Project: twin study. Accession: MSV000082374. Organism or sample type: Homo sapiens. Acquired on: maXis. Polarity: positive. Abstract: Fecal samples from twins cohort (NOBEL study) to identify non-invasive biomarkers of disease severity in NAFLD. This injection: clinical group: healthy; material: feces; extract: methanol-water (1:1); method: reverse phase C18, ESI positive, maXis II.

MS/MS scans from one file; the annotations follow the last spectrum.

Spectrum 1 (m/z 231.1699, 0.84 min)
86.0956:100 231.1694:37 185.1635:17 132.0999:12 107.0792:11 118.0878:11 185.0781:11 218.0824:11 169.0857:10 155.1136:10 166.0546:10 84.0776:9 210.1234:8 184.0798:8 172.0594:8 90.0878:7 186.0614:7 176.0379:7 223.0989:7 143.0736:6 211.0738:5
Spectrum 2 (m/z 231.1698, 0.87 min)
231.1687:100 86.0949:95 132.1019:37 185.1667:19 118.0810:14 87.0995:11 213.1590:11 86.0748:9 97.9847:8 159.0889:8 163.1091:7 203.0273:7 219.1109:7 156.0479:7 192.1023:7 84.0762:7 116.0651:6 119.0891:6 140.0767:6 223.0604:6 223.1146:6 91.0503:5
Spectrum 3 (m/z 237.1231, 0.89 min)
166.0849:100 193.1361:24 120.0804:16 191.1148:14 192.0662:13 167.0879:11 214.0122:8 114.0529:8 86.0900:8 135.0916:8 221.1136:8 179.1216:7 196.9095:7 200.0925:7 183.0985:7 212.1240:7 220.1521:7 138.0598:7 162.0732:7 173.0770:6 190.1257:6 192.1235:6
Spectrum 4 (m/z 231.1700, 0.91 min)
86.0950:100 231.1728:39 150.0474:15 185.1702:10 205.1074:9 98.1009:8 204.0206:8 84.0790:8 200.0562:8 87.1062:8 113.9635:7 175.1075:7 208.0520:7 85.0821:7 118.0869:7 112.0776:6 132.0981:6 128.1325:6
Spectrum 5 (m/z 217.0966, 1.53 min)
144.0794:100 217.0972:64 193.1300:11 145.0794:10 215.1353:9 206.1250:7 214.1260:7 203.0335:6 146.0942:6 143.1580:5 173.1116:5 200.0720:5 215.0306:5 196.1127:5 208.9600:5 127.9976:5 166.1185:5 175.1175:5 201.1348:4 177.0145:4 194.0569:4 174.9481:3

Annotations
1 (231.1699): Ion C11H23N2O3+, likely [M+H]+ of C11H22N2O3; structure open. Class: Carboxylic acids and derivatives.
Chance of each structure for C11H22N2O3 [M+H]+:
  H-Ile-Val-OH, CCC(C)C(N)C(=O)NC(C(=O)O)C(C)C 0.10
  Leucylvaline, CC(C)CC(N)C(=O)NC(C(=O)O)C(C)C 0.07
  not listed 0.83
2 (231.1698): Ion C11H23N2O3+, likely [M+H]+ of C11H22N2O3; structure open. Class: Carboxylic acids and derivatives.
3 (237.1231): Ion C12H17N2O3+, likely [M+H]+ of C12H16N2O3; structure open. Class: Carboxylic acids and derivatives.
Chance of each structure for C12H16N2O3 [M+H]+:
  Ala-phe, CC(N)C(=O)NC(Cc1ccccc1)C(=O)O 0.38
  beta-Ala-Phe, NCCC(=O)NC(Cc1ccccc1)C(=O)O 0.14
  not listed 0.48
4 (231.1700): Ion C11H23N2O3+, likely [M+H]+ of C11H22N2O3; structure open. Class: Carboxylic acids and derivatives.
5 (217.0966): Ion C12H13N2O2+, likely [M+H]+ of C12H12N2O2; structure open.
